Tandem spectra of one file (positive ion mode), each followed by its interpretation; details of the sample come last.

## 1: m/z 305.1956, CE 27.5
67.0549 62 C5H7+
69.0706 21 C5H9+
71.0499 34 C4H7O+
79.0548 20 C6H7+
81.0704 37 C6H9+
85.0289 100 C4H5O2+
91.0546 20 C7H7+
93.0703 35 C7H9+
95.0860 65 C7H11+
99.0444 29 C5H7O2+
115.0391 19 C5H7O3+
117.0550 28 C5H9O3+
121.1014 25 C9H13+
127.0389 16 C6H7O3+
136.0756 70
159.1169 17 C12H15+
164.0704 45
219.1380 31 C14H19O2+ loss of CH10O4
Best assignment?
C15H29O6+; most likely C15H28O6 as [M+H]+. No structure assigned.

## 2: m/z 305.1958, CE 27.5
67.0550 51 C5H7+
69.0705 18 C5H9+
71.0499 34 C4H7O+
79.0549 27 C6H7+
81.0705 36 C6H9+
85.0290 100 C4H5O2+
93.0703 37 C7H9+
95.0860 65 C7H11+
99.0444 35 C5H7O2+
109.1014 16 C8H13+
117.0549 26 C5H9O3+
121.1012 21 C9H13+
127.0391 18 C6H7O3+
136.0757 86
139.1120 23 C9H15O+
159.1167 21 C12H15+
164.0704 62
219.1380 28 C14H19O2+ loss of CH10O4
What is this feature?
C15H29O6+; most likely C15H28O6 as [M+H]+. No structure assigned.

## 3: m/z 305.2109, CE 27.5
55.0549 11 C4H7+
57.0707 27 C4H9+
69.0706 39 C5H9+
83.0861 28 C6H11+
85.0652 12 C5H9O+
93.0702 11 C7H9+
105.0703 10 C8H9+
119.0860 11 C9H11+
137.0960 7 C9H13O+
143.0854 8 C11H11+
147.0806 11 C10H11O+
203.1428 21 C14H19O+
217.1227 10 C14H17O2+ loss of C5H12O
218.1304 22 C14H18O2+•
219.1388 13 C14H19O2+ loss of C5H10O
231.1378 8 C15H19O2+ loss of C4H10O
259.2052 20 C18H27O+ loss of CH2O2
287.2001 100 C19H27O2+ loss of H2O
Annotation?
The ion is C19H29O3+.

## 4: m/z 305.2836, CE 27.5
55.0550 16 C4H7+
57.0706 15 C4H9+
67.0549 84 C5H7+
69.0707 21 C5H9+
71.0500 21 C4H7O+
79.0548 19 C6H7+
81.0705 100 C6H9+
83.0861 17 C6H11+
93.0705 23 C7H9+
95.0860 81 C7H11+
107.0860 15 C8H11+
109.1014 37 C8H13+
121.1013 24 C9H13+
123.1173 16 C9H15+
135.1169 28 C10H15+
149.1329 14 C11H17+
287.2732 25 C21H35+ loss of H2O
305.2835 64 C21H37O+ precursor
Which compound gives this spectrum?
The ion is C21H37O+.

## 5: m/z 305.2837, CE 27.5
55.0549 24 C4H7+
57.0707 26 C4H9+
67.0550 99 C5H7+
69.0706 27 C5H9+
79.0549 28 C6H7+
81.0705 100 C6H9+
83.0861 19 C6H11+
91.0547 21 C7H7+
93.0704 61 C7H9+
95.0860 92 C7H11+
105.0703 18 C8H9+
107.0857 36 C8H11+
109.1014 50 C8H13+
121.1014 43 C9H13+
133.1013 19 C10H13+
135.1169 43 C10H15+
137.0596 28
305.2836 24 C21H37O+ precursor
Identity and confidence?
The ion is C21H37O+.

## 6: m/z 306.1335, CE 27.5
70.0657 4
84.0446 3
86.0970 11 C5H12N+
127.0390 3
130.0650 6 C9H8N+
131.0686 9
139.0387 7 C7H7O3+
188.1069 54 C12H14NO+
216.1019 29 C13H14NO2+ loss of C3H6O3
232.0968 100 C13H14NO3+ loss of C3H6O2
246.1129 4
258.1122 5 C15H16NO3+ loss of CH4O2
288.1203 4
306.1329 74 C16H20NO5+ precursor
Annotation?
The ion is C16H20NO5+.

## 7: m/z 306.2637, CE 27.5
57.0705 5 C4H9+
70.0659 19 C4H8N+
71.0862 4 C5H11+
88.0763 19 C4H10NO+
93.0702 4 C7H9+
95.0495 4 C6H7O+
97.0289 3 C5H5O2+
114.0915 7 C6H12NO+
132.1020 35 C6H14NO2+
137.0596 5
139.0388 7
176.1281 5 C8H18NO3+
191.1067 3
194.1390 7 C8H20NO4+
200.2008 7 C12H26NO+
218.2110 3 C12H28NO2+ loss of C4H8O2
289.1801 5
306.2637 100 C16H36NO4+ precursor
Best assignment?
C16H36NO4+; most likely C16H36NO4 as [M]+. No structure assigned.
Structure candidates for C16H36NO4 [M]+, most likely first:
  CCCCCCCC[N+](CCO)(CCO)CCOCCO (in silico): 0.20
  other: 0.80

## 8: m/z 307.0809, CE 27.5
139.0389 100 C7H7O3+
163.0388 10 C9H7O3+
177.0546 3 C10H9O3+
181.0496 6 C9H9O4+
195.0652 3 C10H11O4+
Identity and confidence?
Epigallocatechin, C15H14O7, [M+H]+, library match (level 2). SMILES Oc1cc(C2Oc3cc(O)cc(O)c3CC2O)cc(O)c1O.

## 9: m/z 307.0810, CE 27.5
84.0448 9
85.0289 4 C4H5O2+
123.0445 5 C7H7O2+
127.0391 23 C6H7O3+
135.0439 9 C8H7O2+
139.0390 100 C7H7O3+
155.0338 18 C7H7O4+
163.0388 15 C9H7O3+
177.0546 4 C10H9O3+
181.0496 5 C9H9O4+
What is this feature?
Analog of epicatechin (Oc1cc(O)c2c(c1)OC(c1ccc(O)c(O)c1)C(O)C2); mass difference +15.9949, +O. Formula C15H14O7, [M+H]+. Treat the relationship as a lead only.

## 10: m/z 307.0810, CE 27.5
135.0446 3 C8H7O2+
139.0389 100 C7H7O3+
159.0443 3 C10H7O2+
163.0390 9 C9H7O3+
181.0495 4 C9H9O4+
What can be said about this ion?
[M+H]+ of Epigallocatechin (C15H14O7); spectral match. Oc1cc(O)c2c(c1)OC(c1cc(O)c(O)c(O)c1)C(O)C2.

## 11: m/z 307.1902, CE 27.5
67.0550 17 C5H7+
81.0705 14 C6H9+
83.0860 13 C6H11+
91.0548 23 C7H7+
93.0704 26 C7H9+
95.0498 44 C6H7O+
95.0860 12 C7H11+
107.0496 19 C7H7O+
107.0861 10 C8H11+
131.0856 17 C10H11+
139.0390 27 C7H7O3+
159.0810 12 C11H11O+
173.0959 31 C12H13O+
177.0919 13 C11H13O2+
191.1067 77 C12H15O2+
271.1708 13
289.1794 100 C18H25O3+ loss of H2O
307.1882 32 C18H27O4+ precursor
What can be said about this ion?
The ion is C18H27O4+.

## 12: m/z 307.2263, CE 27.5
55.0549 22 C4H7+
57.0343 29 C3H5O+
67.0550 100 C5H7+
69.0707 15 C5H9+
79.0549 46 C6H7+
81.0705 79 C6H9+
91.0546 28 C7H7+
93.0704 65 C7H9+
95.0498 11 C6H7O+
95.0860 66 C7H11+
105.0703 18 C8H9+
107.0862 21 C8H11+
109.1014 15 C8H13+
119.0859 11 C9H11+
121.1017 21 C9H13+
133.1012 10 C10H13+
135.1169 11 C10H15+
307.2264 69 C19H31O3+ precursor
Best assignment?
The ion is C19H31O3+.

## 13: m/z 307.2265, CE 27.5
55.0186 8 C3H3O+
55.0551 17 C4H7+
67.0549 12 C5H7+
69.0705 12 C5H9+
79.0548 8 C6H7+
81.0704 20 C6H9+
83.0861 9 C6H11+
91.0546 7 C7H7+
93.0706 14 C7H9+
95.0497 10 C6H7O+
95.0860 15 C7H11+
105.0701 7 C8H9+
109.0651 100 C7H9O+
119.0860 7 C9H11+
121.1018 7 C9H13+
251.1649 19
289.2169 9
307.2264 83 C19H31O3+ precursor
Which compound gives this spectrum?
Level 3: related to FA 18:4, with +CH2O (+30.0106 Da). Ion C19H31O3+, neutral C19H30O3. The scaffold is a hypothesis.

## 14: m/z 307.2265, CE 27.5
55.0550 16 C4H7+
67.0549 22 C5H7+
69.0706 9 C5H9+
81.0705 25 C6H9+
91.0547 14 C7H7+
93.0704 23 C7H9+
95.0858 16 C7H11+
105.0704 22 C8H9+
107.0857 27 C8H11+
109.0651 32 C7H9O+
109.1015 8 C8H13+
119.0858 17 C9H11+
121.0652 18 C8H9O+
123.0809 12 C8H11O+
135.0807 11 C9H11O+
165.1274 13
289.2157 100 C19H29O2+ loss of H2O
307.2252 33 C19H31O3+ precursor
Which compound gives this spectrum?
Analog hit: Prostaglandin A1 | CCCCCC(O)C=CC1C=CC(=O)C1CCCCCCC(=O)O | [M+H-H2O]+ | delta -12.0000 | -C. Ion formula C19H31O3+. Treat the relationship as a lead only.

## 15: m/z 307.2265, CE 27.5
55.0550 13 C4H7+
67.0549 18 C5H7+
69.0704 14 C5H9+
81.0704 24 C6H9+
83.0861 6 C6H11+
91.0549 7 C7H7+
93.0704 12 C7H9+
95.0497 13 C6H7O+
95.0861 17 C7H11+
97.0653 7 C6H9O+
107.0861 8 C8H11+
109.0651 100 C7H9O+
137.0596 27
138.0633 22
165.1275 7 C11H17O+
251.1638 18
289.2159 10
307.2263 81 C19H31O3+ precursor
Identity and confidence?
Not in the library, but it fragments like FA 18:4 offset by +30.0106 = +CH2O. Ion C19H31O3+, neutral C19H30O3. The link is tentative.

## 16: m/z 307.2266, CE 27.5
55.0550 20 C4H7+
57.0344 26 C3H5O+
67.0550 100 C5H7+
69.0705 16 C5H9+
79.0549 39 C6H7+
81.0705 77 C6H9+
91.0549 27 C7H7+
93.0705 60 C7H9+
95.0860 51 C7H11+
105.0703 18 C8H9+
107.0859 17 C8H11+
109.1016 21 C8H13+
121.1013 20 C9H13+
133.1014 11 C10H13+
135.1171 16 C10H15+
137.0602 18 C8H9O2+
138.0631 9
307.2265 67 C19H31O3+ precursor
What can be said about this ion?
The ion is C19H31O3+.

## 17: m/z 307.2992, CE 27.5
55.0550 33 C4H7+
57.0707 22 C4H9+
67.0550 80 C5H7+
69.0706 57 C5H9+
79.0547 21 C6H7+
81.0705 100 C6H9+
83.0861 38 C6H11+
93.0704 29 C7H9+
95.0859 87 C7H11+
97.1016 30 C7H13+
107.0856 18 C8H11+
109.1014 41 C8H13+
111.0809 14 C7H11O+
121.1012 24 C9H13+
123.1167 17 C9H15+
135.1166 20 C10H15+
289.2885 21 C21H37+ loss of H2O
307.3000 21 C21H39O+ precursor
Best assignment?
The ion is C21H39O+.

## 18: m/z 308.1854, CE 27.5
57.0707 14 C4H9+
60.0450 10 C2H6NO+
79.0547 6 C6H7+
85.0652 5 C5H9O+
91.0551 4 C7H7+
105.0704 5 C8H9+
107.0493 6 C7H7O+
117.0698 4 C9H9+
129.0701 6 C10H9+
137.0962 6 C9H13O+
147.0805 4 C10H11O+
151.1116 5 C10H15O+
175.1124 6 C12H15O+
189.1276 4 C13H17O+
203.1427 4 C14H19O+
231.1375 8 C15H19O2+ loss of C2H7NO2
249.1495 4 C15H21O3+ loss of C2H5NO
308.1852 100 C17H26NO4+ precursor
Annotation?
The ion is C17H26NO4+.

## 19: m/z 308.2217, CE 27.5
94.0417 4
122.0363 8
137.0597 100 C8H9O2+
What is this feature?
The ion is C18H30NO3+.

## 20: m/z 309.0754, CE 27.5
121.0287 12 C7H5O2+
129.0701 14 C10H9+
135.0441 100 C8H7O2+
145.0650 20 C10H9O+
157.0648 20 C11H9O+
160.0519 15 C10H8O2+•
178.0781 16 C14H10+•
179.0859 12 C14H11+
189.0698 11 C15H9+
207.0803 30 C15H11O+
218.0729 10 C16H10O+•
233.0965 13
235.0748 28 C16H11O2+ loss of C2H2O3
253.0858 23 C16H13O3+ loss of C2O2
261.0905 21
263.0698 42 C17H11O3+ loss of CH2O2
291.0652 25 C18H11O4+ loss of H2O
309.0758 50 C18H13O5+ precursor
Annotation?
The ion is C18H13O5+.

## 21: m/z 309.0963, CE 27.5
69.0342 7 C4H5O+
81.0340 17 C5H5O+
85.0289 5 C4H5O2+
91.0547 15 C7H7+
109.0285 5 C6H5O2+
119.0493 29 C8H7O+
147.0439 100 C9H7O2+
291.0870 10 C15H15O6+ loss of H2O
What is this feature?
The ion is C15H17O7+.

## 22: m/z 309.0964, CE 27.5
69.0342 7 C4H5O+
81.0340 20 C5H5O+
85.0288 5 C4H5O2+
91.0547 14 C7H7+
109.0286 5 C6H5O2+
119.0493 32 C8H7O+
147.0440 100 C9H7O2+
165.0554 3
291.0859 11 C15H15O6+ loss of H2O
Which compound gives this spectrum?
The ion is C15H17O7+. Class: Cinnamic acids and derivatives.

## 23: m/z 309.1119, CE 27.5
129.0700 12 C10H9+
135.0442 100 C8H7O2+
145.0646 17 C10H9O+
157.0649 22 C11H9O+
160.0517 16 C10H8O2+•
178.0783 10
189.0707 8 C15H9+
203.0865 8 C16H11+
207.0804 14 C15H11O+
215.0865 9 C17H11+ loss of C2H6O4
221.0970 10 C16H13O+ loss of C3H4O3
233.0972 10 C17H13O+ loss of C2H4O3
235.0752 14 C16H11O2+ loss of C3H6O2
253.0867 9 C16H13O3+ loss of C3H4O
261.0920 10 C18H13O2+ loss of CH4O2
263.0698 16 C17H11O3+ loss of C2H6O
279.1014 13 C18H15O3+ loss of CH2O
291.0665 9
Which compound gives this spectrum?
The ion is C19H17O4+.

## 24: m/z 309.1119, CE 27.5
71.0498 6 C4H7O+
95.0496 8
107.0495 100 C7H7O+
129.0699 9 C10H9+
135.0441 13 C8H7O2+
185.0597 48 C12H9O2+
186.0674 7
187.0750 7 C12H11O2+
215.0873 6
218.0724 12 C16H10O+•
221.0959 10 C16H13O+ loss of C3H4O3
233.0962 18 C17H13O+ loss of C2H4O3
239.0697 15 C15H11O3+ loss of C4H6O
261.0910 12 C18H13O2+ loss of CH4O2
276.0777 7
279.1009 14 C18H15O3+ loss of CH2O
291.1014 12 C19H15O3+ loss of H2O
309.1113 13 C19H17O4+ precursor
Which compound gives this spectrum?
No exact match. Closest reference: Sesamin, c1cc2c(cc1C1OCC3C(c4ccc5c(c4)OCO5)OCC13)OCO2 ([M+H-H2O]+ 337.1071), shifted by -27.9949 (-CO). Ion formula C19H17O4+. Treat the relationship as a lead only.

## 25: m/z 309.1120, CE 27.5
57.0705 10 C4H9+
91.0543 7 C7H7+
105.0703 7 C8H9+
133.0644 7 C9H9O+
135.0440 100 C8H7O2+
147.0435 7 C9H7O2+
161.0600 12 C10H9O2+
187.0751 14 C12H11O2+
189.0695 9 C15H9+
190.0780 19 C15H10+•
191.0854 70 C15H11+
219.0805 64 C16H11O+ loss of C3H6O3
247.0767 16
249.0909 53 C17H13O2+ loss of C2H4O2
251.1071 11 C17H15O2+ loss of C2H2O2
277.0859 41 C18H13O3+ loss of CH4O
279.1033 7
309.1111 28 C19H17O4+ precursor
Identity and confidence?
The ion is C19H17O4+.

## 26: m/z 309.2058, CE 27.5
55.0550 41 C4H7+
67.0550 92 C5H7+
69.0704 43 C5H9+
79.0549 41 C6H7+
81.0704 61 C6H9+
83.0861 100 C6H11+
91.0547 67 C7H7+
93.0703 51 C7H9+
95.0858 36 C7H11+
105.0701 39 C8H9+
107.0857 37 C8H11+
133.1012 45 C10H13+
135.1167 35 C10H15+
161.0960 36 C11H13O+
175.0965 33 C8H15O4+
175.1118 29 C12H15O+
273.1844 62 C18H25O2+ loss of 2 H2O
291.1947 98
Annotation?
The ion is C18H29O4+.

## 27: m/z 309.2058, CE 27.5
55.0550 68 C4H7+
67.0550 87 C5H7+
69.0705 34 C5H9+
79.0549 62 C6H7+
81.0705 54 C6H9+
91.0547 34 C7H7+
93.0704 73 C7H9+
95.0860 40 C7H11+
97.1014 59 C7H13+
107.0859 41 C8H11+
121.1012 100 C9H13+
123.0808 40 C8H11O+
135.0443 50 C8H7O2+
137.0963 33 C9H13O+
189.1115 48 C9H17O4+
273.1851 33 C18H25O2+ loss of 2 H2O
291.1946 96
309.2057 58 C18H29O4+ precursor
Which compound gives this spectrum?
The ion is C18H29O4+.

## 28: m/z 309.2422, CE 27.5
55.0551 16 C4H7+
67.0550 17 C5H7+
69.0706 22 C5H9+
71.0862 19 C5H11+
81.0704 29 C6H9+
83.0861 9 C6H11+
91.0549 7 C7H7+
93.0701 22 C7H9+
95.0858 20 C7H11+
99.0809 9 C6H11O+
105.0704 8 C8H9+
107.0860 12 C8H11+
109.0654 6 C7H9O+
109.1015 6 C8H13+
119.0863 8 C9H11+
165.1274 14 C11H17O+
291.2314 16 C19H31O2+ loss of H2O
309.2420 100 C19H33O3+ precursor
What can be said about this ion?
The ion is C19H33O3+.

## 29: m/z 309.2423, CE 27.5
55.0549 14 C4H7+
67.0549 20 C5H7+
69.0705 21 C5H9+
71.0861 24 C5H11+
79.0547 13 C6H7+
81.0705 35 C6H9+
83.0862 8 C6H11+
93.0704 24 C7H9+
95.0860 22 C7H11+
99.0807 9 C6H11O+
105.0703 8 C8H9+
107.0859 16 C8H11+
109.0649 15 C7H9O+
109.1013 9 C8H13+
121.1010 8 C9H13+
165.1274 10 C11H17O+
291.2315 25 C19H31O2+ loss of H2O
309.2420 100 C19H33O3+ precursor
What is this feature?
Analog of FA 18:3;O; mass difference +14.0157, +CH2. So [M+H]+ of C19H32O3. Probably one more CH2 (methylated form or homolog); the site is not known. The link is tentative.

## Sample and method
Source given for the study: Ginkgo biloba
Instrument: Q Exactive
Dataset: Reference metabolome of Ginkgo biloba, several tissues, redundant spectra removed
